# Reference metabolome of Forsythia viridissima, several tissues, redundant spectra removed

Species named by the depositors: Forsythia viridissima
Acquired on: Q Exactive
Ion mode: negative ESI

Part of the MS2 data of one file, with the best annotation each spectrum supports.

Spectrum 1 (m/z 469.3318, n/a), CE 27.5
<469.332, 100.00> = C30H45O4- precursor
<425.343, 2.90> = C29H45O2- loss of CO2
<424.329, 6.00>
<423.326, 60.40> = C29H43O2- loss of CH2O2
<409.312, 2.20>
<407.295, 2.30>
<393.279, 2.80>
-> The ion is C30H45O4-.

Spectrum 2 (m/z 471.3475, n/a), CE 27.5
<471.348, 100.00> = C30H47O4- precursor
<454.341, 8.50>
<453.337, 61.82> = C30H45O3- loss of H2O
<451.321, 11.70>
<441.336, 2.80>
<407.331, 13.10>
<405.316, 4.80> = C29H41O- loss of CH6O3
<391.300, 5.30> = C28H39O- loss of C2H8O3
<97.064, 3.80>
-> The ion is C30H47O4-. Class: Prenol lipids.

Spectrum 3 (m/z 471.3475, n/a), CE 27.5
<471.347, 100.00> = C30H47O4- precursor
<427.357, 2.30>
<425.343, 2.30> = C29H45O2- loss of CH2O2
<423.327, 1.00> = C29H43O2- loss of CH4O2
<411.326, 2.50>
<409.307, 1.80>
<408.335, 0.80>
<407.332, 8.20> = C29H43O- loss of CH2O2 + H2O
<391.299, 0.80>
<83.050, 1.10> = C5H7O-
-> The ion is C30H47O4-.

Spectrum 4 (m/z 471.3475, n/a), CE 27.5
<471.348, 100.00> = C30H47O4- precursor
<469.332, 1.30>
<453.336, 1.10>
<439.323, 0.60> = C29H43O3- loss of CH4O
<408.336, 0.50>
<407.332, 4.00> = C29H43O- loss of CH2O2 + H2O
-> The ion is C30H47O4-.

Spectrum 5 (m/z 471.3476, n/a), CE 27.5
<471.348, 100.00> = C30H47O4- precursor
<453.338, 11.80> = C30H45O3- loss of H2O
<441.337, 3.80>
<427.359, 4.70> = C29H47O2- loss of CO2
<409.347, 9.90>
<408.335, 7.40>
<407.332, 55.62> = C29H43O- loss of CH2O2 + H2O
<391.301, 8.40> = C28H39O- loss of C2H8O3
<69.035, 6.60> = C4H5O-
<60.993, 7.70> = CHO3-
-> The ion is C30H47O4-.

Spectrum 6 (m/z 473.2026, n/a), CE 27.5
<473.203, 7.70> = C22H33O11- precursor
<161.046, 3.10>
<113.025, 10.10> = C5H5O3-
<101.024, 15.30> = C4H5O3-
<89.024, 4.80> = C3H5O3-
<85.029, 4.10> = C4H5O2-
<73.029, 10.50> = C3H5O2-
<71.014, 12.70> = C3H3O2-
<61.988, 9.50>
<59.014, 100.00> = C2H3O2-
-> The ion is C22H33O11-.

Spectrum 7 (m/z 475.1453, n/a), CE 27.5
<475.145, 15.41> = C20H27O13- precursor
<161.024, 14.70> = C9H5O3-
<159.030, 100.00> = C6H7O5-
<129.019, 25.81> = C5H5O4-
<113.024, 26.61> = C5H5O3-
<111.009, 52.20> = C5H3O3-
<101.024, 19.70> = C4H5O3-
<99.009, 24.90> = C4H3O3-
<73.029, 32.91> = C3H5O2-
<71.014, 16.00> = C3H3O2-
-> The ion is C20H27O13-.

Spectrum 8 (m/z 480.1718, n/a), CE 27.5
<61.988, 100.00>
<59.014, 38.89> = C2H3O2-
-> Precursor ion composition C19H30NO13-; no structure assigned.

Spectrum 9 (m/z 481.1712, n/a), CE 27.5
<481.171, 100.00> = C23H29O11- precursor
<153.019, 14.79> = C7H5O4-
<152.011, 61.38> = C7H4O4-•
<109.030, 40.60> = C6H5O2-
<108.022, 57.52> = C6H4O2-•
<95.014, 2.30>
<85.029, 3.20> = C4H5O2-
<71.014, 3.70> = C3H3O2-
<61.988, 5.40>
<59.014, 3.40> = C2H3O2-
-> C23H29O11-; most likely C23H30O11 as [M-H]-. No structure assigned.
Possible structures for C23H30O11 [M-H]- (probability): 0.15 CC(C)(O)C1CC=C(C(=O)OCC2OC(Oc3ccc(O)c(C(=O)O)c3)C(O)C(O)C2O)CC1 (in silico) | 0.85 none of these

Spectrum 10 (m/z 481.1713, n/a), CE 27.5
<481.171, 53.42> = C23H29O11- precursor
<449.146, 12.50> = C22H25O10- loss of CH4O
<173.045, 62.11> = C7H9O5-
<134.037, 19.60> = C8H6O2-•
<111.045, 13.90> = C6H7O2-
<93.035, 100.00> = C6H5O-
<87.009, 21.59> = C3H3O3-
<67.019, 12.50> = C4H3O-
<61.988, 12.50>
<60.993, 5.30> = CHO3-
-> The ion is C23H29O11-.

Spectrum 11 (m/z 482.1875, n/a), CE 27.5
<161.046, 4.70> = C6H9O5-
<113.025, 5.60> = C5H5O3-
<101.024, 10.70> = C4H5O3-
<89.024, 4.00> = C3H5O3-
<73.029, 11.90> = C3H5O2-
<71.014, 10.30> = C3H3O2-
<61.988, 100.00>
<59.014, 24.10> = C2H3O2-
-> Precursor ion composition C19H32NO13-; no structure assigned.

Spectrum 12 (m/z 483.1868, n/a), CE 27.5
<483.186, 80.52> = C23H31O11- precursor
<337.077, 5.10>
<179.035, 4.60> = C9H7O4-
<162.028, 3.50>
<161.024, 100.00> = C9H5O3-
<135.045, 6.50> = C8H7O2-
<133.030, 25.10> = C8H5O2-
<96.960, 10.00>
-> C23H31O11-; most likely C23H32O11 as [M-H]-. No structure assigned.

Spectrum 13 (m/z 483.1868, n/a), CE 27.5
<483.187, 77.59> = C23H31O11- precursor
<179.035, 3.80>
<162.028, 3.70>
<161.024, 100.00> = C9H5O3-
<145.029, 4.60> = C9H5O2-
<135.045, 7.50> = C8H7O2-
<133.030, 29.10> = C8H5O2-
-> C23H31O11-; most likely C23H32O11 as [M-H]-. No structure assigned.

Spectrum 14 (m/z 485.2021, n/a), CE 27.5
<263.129, 42.60> = C15H19O4-
<219.138, 13.20>
<187.113, 43.09> = C13H15O-
<161.046, 9.00> = C6H9O5-
<113.024, 10.60> = C5H5O3-
<101.024, 43.31> = C4H5O3-
<83.014, 16.50> = C4H3O2-
<73.029, 69.29> = C3H5O2-
<71.014, 33.50> = C3H3O2-
<59.014, 100.00> = C2H3O2-
-> C23H33O11-; most likely C23H34O11 as [M-H]-. No structure assigned.

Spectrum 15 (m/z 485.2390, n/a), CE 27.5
<399.238, 6.90>
<101.024, 4.80> = C4H5O3-
<85.029, 3.30>
<71.014, 5.20> = C3H3O2-
<59.014, 100.00> = C2H3O2-
-> Ion formula probably C24H37O10-. Class: Prenol lipids.

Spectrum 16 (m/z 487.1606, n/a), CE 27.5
<487.160, 35.50> = C25H27O10- precursor
<163.040, 24.80> = C9H7O3-
<146.033, 3.10>
<145.029, 100.00> = C9H5O2-
<119.050, 12.81> = C8H7O-
<117.035, 34.59> = C8H5O-
<59.014, 4.10> = C2H3O2-
-> C25H27O10-; most likely C25H28O10 as [M-H]-. No structure assigned.

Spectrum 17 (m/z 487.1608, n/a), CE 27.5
<487.160, 34.69> = C25H27O10- precursor
<163.040, 24.00> = C9H7O3-
<146.033, 3.20>
<145.029, 100.00> = C9H5O2-
<119.050, 13.10> = C8H7O-
<117.035, 33.91> = C8H5O-
<59.014, 4.20> = C2H3O2-
-> C25H27O10-; most likely C25H28O10 as [M-H]-. No structure assigned.

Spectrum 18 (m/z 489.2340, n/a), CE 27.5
<447.222, 8.10>
<429.211, 9.30>
<113.024, 5.50> = C5H5O3-
<101.024, 3.70>
<87.009, 6.00> = C3H3O3-
<85.029, 5.30> = C4H5O2-
<71.014, 6.50> = C3H3O2-
<59.014, 100.00> = C2H3O2-
-> The ion is C23H37O11-.

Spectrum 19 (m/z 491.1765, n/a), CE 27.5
<459.150, 40.60> = C20H27O12- loss of CH4O
<191.056, 28.59> = C7H11O6-
<163.061, 16.89> = C6H11O5-
<151.040, 100.00> = C8H7O3-
<150.032, 21.11> = C8H6O3-•
<123.045, 38.99> = C7H7O2-
<101.024, 9.30> = C4H5O3-
<89.024, 11.00> = C3H5O3-
<71.014, 8.90> = C3H3O2-
<59.014, 16.20> = C2H3O2-
-> The ion is C21H31O13-.

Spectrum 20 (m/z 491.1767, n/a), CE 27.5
<346.304, 8.60>
<227.071, 21.20> = C14H11O3-
<113.025, 6.90> = C5H5O3-
<101.024, 4.50> = C4H5O3-
<88.988, 100.00> = C2HO4-
<85.029, 10.80> = C4H5O2-
<83.014, 8.90> = C4H3O2-
<71.014, 10.50> = C3H3O2-
<60.993, 15.41> = CHO3-
<59.014, 54.10> = C2H3O2-
-> Ion formula probably C21H31O13-.

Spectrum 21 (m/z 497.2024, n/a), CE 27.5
<497.202, 100.00> = C24H33O11- precursor
<193.050, 15.80> = C10H9O4-
<176.044, 3.80>
<175.040, 79.10> = C10H7O3-
<160.016, 62.99>
<134.037, 14.10> = C8H6O2-•
<132.022, 11.60>
<71.014, 4.20> = C3H3O2-
<61.988, 6.60>
<59.014, 4.50> = C2H3O2-
-> C24H33O11-; most likely C24H34O11 as [M-H]-. No structure assigned.

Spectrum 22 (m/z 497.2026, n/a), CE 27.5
<497.203, 100.00> = C24H33O11- precursor
<193.050, 18.90> = C10H9O4-
<175.040, 87.30> = C10H7O3-
<160.016, 74.41>
<145.029, 6.50> = C9H5O2-
<134.037, 16.70> = C8H6O2-•
<132.022, 13.60>
<71.014, 6.60> = C3H3O2-
<61.988, 7.20>
<59.014, 7.10> = C2H3O2-
-> C24H33O11-; most likely C24H34O11 as [M-H]-. No structure assigned.

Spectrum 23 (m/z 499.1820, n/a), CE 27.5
<499.182, 100.00> = C23H31O12- precursor
<169.013, 4.80>
<168.006, 54.00> = C7H4O5-•
<151.004, 8.90>
<149.996, 25.10>
<125.024, 39.60> = C6H5O3-
<124.017, 21.20> = C6H4O3-•
<123.009, 5.70>
<69.035, 2.20> = C4H5O-
<59.014, 11.30> = C2H3O2-
-> C23H31O12-; most likely C23H32O12 as [M-H]-. No structure assigned.

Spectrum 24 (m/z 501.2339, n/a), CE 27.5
<161.045, 5.10> = C6H9O5-
<113.024, 10.50> = C5H5O3-
<101.024, 16.60> = C4H5O3-
<89.025, 8.20> = C3H5O3-
<85.029, 4.10> = C4H5O2-
<83.014, 3.90>
<73.029, 18.10> = C3H5O2-
<71.014, 21.90> = C3H3O2-
<59.014, 100.00> = C2H3O2-
-> C24H37O11-; most likely C24H38O11 as [M-H]-. No structure assigned.

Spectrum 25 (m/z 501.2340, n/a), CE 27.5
<415.232, 4.60>
<161.045, 3.90>
<113.024, 10.50> = C5H5O3-
<101.024, 9.80> = C4H5O3-
<89.024, 6.60> = C3H5O3-
<85.029, 3.30>
<73.029, 9.80> = C3H5O2-
<71.014, 11.60> = C3H3O2-
<59.014, 100.00> = C2H3O2-
-> C24H37O11-; most likely C24H38O11 as [M-H]-. No structure assigned.

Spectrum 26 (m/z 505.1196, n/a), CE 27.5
<389.109, 100.00> = C16H21O11- loss of C4H4O4
<345.119, 27.91>
<183.066, 23.10> = C9H11O4-
<165.056, 20.10> = C9H9O3-
<139.040, 38.60> = C7H7O3-
<121.066, 15.30> = C8H9O-
<115.004, 10.20> = C4H3O4-
<71.014, 24.30> = C3H3O2-
<65.040, 22.50> = C5H5-
<59.014, 10.80> = C2H3O2-
-> C20H25O15-; most likely C20H26O15 as [M-H]-. No structure assigned.

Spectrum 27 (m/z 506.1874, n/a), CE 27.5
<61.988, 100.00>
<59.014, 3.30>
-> The ion is best explained as C21H32NO13-.

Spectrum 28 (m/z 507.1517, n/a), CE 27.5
<507.149, 12.90> = C24H27O12- precursor
<475.124, 56.01>
<341.087, 9.40>
<203.035, 7.20> = C11H7O4-
<179.035, 22.40> = C9H7O4-
<161.024, 100.00> = C9H5O3-
<151.040, 9.70> = C8H7O3-
<150.032, 5.80>
<135.045, 23.30> = C8H7O2-
<133.029, 32.59> = C8H5O2-
-> C24H27O12-; most likely C24H28O12 as [M-H]-. No structure assigned.
Possible structures for C24H28O12 [M-H]- (probability): 0.11 COC(COC1OC(CO)C(OC(=O)C=Cc2ccc(O)c(O)c2)C(O)C1O)c1ccc(O)c(O)c1 (in silico) | 0.03 COC(COC1OC(CO)C(O)C(OC(=O)C=Cc2ccc(O)c(O)c2)C1O)c1ccc(O)c(O)c1 | 0.86 none of these

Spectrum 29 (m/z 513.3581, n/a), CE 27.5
<513.358, 100.00> = C32H49O5- precursor
<496.352, 2.80>
<495.348, 32.10> = C32H47O4- loss of H2O
<483.348, 1.10>
<453.335, 1.70>
<449.342, 6.40>
<69.923, 1.80>
<59.014, 21.11> = C2H3O2-
-> The ion is C32H49O5-.

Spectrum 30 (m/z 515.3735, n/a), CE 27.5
<456.354, 15.91>
<455.353, 100.00> = C30H47O3- loss of C2H4O2
<324.128, 5.70>
<61.988, 13.50>
<59.014, 5.20> = C2H3O2-
<51.044, 5.90>
-> The ion is C32H51O5-.
